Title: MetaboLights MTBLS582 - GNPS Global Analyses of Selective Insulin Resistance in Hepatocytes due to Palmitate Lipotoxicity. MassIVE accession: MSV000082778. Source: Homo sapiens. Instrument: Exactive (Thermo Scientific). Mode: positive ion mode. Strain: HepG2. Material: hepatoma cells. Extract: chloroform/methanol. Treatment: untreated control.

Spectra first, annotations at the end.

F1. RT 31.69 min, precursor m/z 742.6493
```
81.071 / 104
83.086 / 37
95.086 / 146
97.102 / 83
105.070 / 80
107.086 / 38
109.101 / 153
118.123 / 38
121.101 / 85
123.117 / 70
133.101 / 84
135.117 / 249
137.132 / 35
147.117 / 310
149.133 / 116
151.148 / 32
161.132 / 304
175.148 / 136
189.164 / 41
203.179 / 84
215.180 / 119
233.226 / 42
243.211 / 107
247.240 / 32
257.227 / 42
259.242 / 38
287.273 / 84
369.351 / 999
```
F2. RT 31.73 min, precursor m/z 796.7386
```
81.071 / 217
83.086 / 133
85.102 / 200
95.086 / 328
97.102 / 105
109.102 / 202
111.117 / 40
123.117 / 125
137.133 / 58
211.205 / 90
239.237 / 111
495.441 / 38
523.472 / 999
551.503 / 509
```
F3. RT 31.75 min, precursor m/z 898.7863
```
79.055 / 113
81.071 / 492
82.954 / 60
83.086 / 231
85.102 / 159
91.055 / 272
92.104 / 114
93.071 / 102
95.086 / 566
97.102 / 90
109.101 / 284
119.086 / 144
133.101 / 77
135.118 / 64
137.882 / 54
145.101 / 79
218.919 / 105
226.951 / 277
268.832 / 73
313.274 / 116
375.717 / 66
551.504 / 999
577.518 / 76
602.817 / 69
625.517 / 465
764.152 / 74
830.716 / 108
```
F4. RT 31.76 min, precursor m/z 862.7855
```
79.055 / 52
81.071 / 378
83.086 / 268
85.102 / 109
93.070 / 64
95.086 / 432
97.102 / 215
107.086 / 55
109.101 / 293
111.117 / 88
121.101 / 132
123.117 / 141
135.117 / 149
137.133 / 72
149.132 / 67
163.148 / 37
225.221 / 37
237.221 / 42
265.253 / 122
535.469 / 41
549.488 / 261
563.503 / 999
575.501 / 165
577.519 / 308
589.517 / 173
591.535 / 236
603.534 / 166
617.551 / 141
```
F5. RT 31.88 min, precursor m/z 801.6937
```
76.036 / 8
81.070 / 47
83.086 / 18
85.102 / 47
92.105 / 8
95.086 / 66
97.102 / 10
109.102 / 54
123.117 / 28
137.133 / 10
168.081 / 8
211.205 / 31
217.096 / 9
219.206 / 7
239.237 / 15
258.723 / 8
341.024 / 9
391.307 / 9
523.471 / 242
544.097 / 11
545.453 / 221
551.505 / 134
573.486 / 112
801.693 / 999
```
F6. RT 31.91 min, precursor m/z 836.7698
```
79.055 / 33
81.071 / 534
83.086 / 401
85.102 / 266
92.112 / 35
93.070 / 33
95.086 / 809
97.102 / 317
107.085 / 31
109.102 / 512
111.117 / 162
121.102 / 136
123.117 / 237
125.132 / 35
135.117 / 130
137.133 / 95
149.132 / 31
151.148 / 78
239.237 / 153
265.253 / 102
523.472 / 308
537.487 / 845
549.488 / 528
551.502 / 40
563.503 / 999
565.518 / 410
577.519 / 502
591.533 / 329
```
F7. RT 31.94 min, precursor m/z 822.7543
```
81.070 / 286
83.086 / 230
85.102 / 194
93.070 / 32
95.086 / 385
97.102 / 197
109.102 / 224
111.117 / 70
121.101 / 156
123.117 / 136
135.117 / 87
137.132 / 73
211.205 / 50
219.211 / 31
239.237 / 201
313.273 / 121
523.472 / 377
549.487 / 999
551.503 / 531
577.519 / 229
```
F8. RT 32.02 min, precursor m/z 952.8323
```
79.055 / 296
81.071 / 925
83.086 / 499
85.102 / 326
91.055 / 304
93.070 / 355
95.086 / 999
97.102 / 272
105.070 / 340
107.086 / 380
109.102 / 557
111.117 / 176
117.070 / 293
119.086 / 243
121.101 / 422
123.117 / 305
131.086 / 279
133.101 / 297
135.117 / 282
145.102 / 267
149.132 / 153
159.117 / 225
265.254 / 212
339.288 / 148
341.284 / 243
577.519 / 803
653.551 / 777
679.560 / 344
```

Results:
F1 (742.6493): Lipid: CE 24:6 (C51H80O2, [M+NH4]+). Double-bond position and branching are not determined.
Annotated peaks: 81.071: C6H9+; 95.086: C7H11+; 97.102: C7H13+; 105.070: C8H9+; 109.101: C8H13+; 121.101: C9H13+; 123.117: C9H15+; 133.101: C10H13+; 135.117: C10H15+; 147.117: C11H15+; 149.133: C11H17+; 161.132: C12H17+; 175.148: C13H19+; 189.164: C14H21+; 203.179: C15H23+; 215.180: C16H23+; 233.226: C17H29+; 257.227: C19H29+; 287.273: C21H35+
F2 (796.7386): triacylglycerol; TG 46:0; C49H94O6; [M+NH4]+. Only the total of carbons and double bonds is known.
Annotated peaks: 81.071: C6H9+; 83.086: C6H11+; 85.102: C6H13+; 95.086: C7H11+; 97.102: C7H13+; 109.102: C8H13+; 123.117: C9H15+; 137.133: C10H17+; 239.237: C16H31O+
F3 (898.7863): Level 3: TG 54:5 | C57H100O6 | [M+NH4]+.
Annotated peaks: 79.055: C6H7+; 81.071: C6H9+; 83.086: C6H11+; 85.102: C6H13+; 91.055: C7H7+; 93.071: C7H9+; 95.086: C7H11+; 97.102: C7H13+; 109.101: C8H13+; 119.086: C9H11+; 133.101: C10H13+; 135.118: C10H15+; 313.274: C19H37O3+; 551.504: C35H67O4+; 830.716: C56H94O4+•
F4 (862.7855): Level 3: TG 51:2 | C54H100O6 | [M+NH4]+. Only the total of carbons and double bonds is known.
Annotated peaks: 79.055: C6H7+; 81.071: C6H9+; 83.086: C6H11+; 85.102: C6H13+; 93.070: C7H9+; 95.086: C7H11+; 97.102: C7H13+; 107.086: C8H11+; 109.101: C8H13+; 111.117: C8H15+; 121.101: C9H13+; 123.117: C9H15+; 135.117: C10H15+; 137.133: C10H17+; 149.132: C11H17+; 265.253: C18H33O+; 617.551: C40H73O4+
F5 (801.6937): Ion C49H94NaO6+, likely [M+Na]+ of C49H94O6; structure open. Likely class: Glycerolipids.
Annotated peaks: 81.070: C6H9+; 83.086: C6H11+; 85.102: C6H13+; 95.086: C7H11+; 97.102: C7H13+; 109.102: C8H13+; 123.117: C9H15+; 137.133: C10H17+; 523.471: C31H64NaO4+; 551.505: C35H67O4+; 573.486: C35H66NaO4+; 801.693: C49H94NaO6+ precursor
F6 (836.7698): Lipid: TG 49:1 (C52H98O6, [M+NH4]+). Sum composition; the individual chains are not resolved.
Annotated peaks: 81.071: C6H9+; 83.086: C6H11+; 85.102: C6H13+; 95.086: C7H11+; 97.102: C7H13+; 109.102: C8H13+; 111.117: C8H15+; 121.102: C9H13+; 123.117: C9H15+; 135.117: C10H15+; 137.133: C10H17+; 151.148: C11H19+; 265.253: C18H33O+; 523.472: C33H63O4+; 577.519: C37H69O4+
F7 (822.7543): [M+NH4]+ of TG 48:1, C51H96O6 (rule-based lipid annotation). Sum composition; the individual chains are not resolved.
Annotated peaks: 81.070: C6H9+; 83.086: C6H11+; 85.102: C6H13+; 95.086: C7H11+; 97.102: C7H13+; 109.102: C8H13+; 111.117: C8H15+; 121.101: C9H13+; 123.117: C9H15+; 135.117: C10H15+; 137.132: C10H17+
F8 (952.8323): Ion C61H110NO6+, likely [M+NH4]+ of C61H106O6; structure open. Likely class: Glycerolipids.
Annotated peaks: 79.055: C6H7+; 81.071: C6H9+; 83.086: C6H11+; 85.102: C6H13+; 91.055: C7H7+; 93.070: C7H9+; 95.086: C7H11+; 97.102: C7H13+; 105.070: C8H9+; 107.086: C8H11+; 109.102: C8H13+; 111.117: C8H15+; 117.070: C9H9+; 119.086: C9H11+; 121.101: C9H13+; 123.117: C9H15+; 131.086: C10H11+; 133.101: C10H13+; 135.117: C10H15+; 145.102: C11H13+; 149.132: C11H17+; 159.117: C12H15+; 265.254: C18H33O+
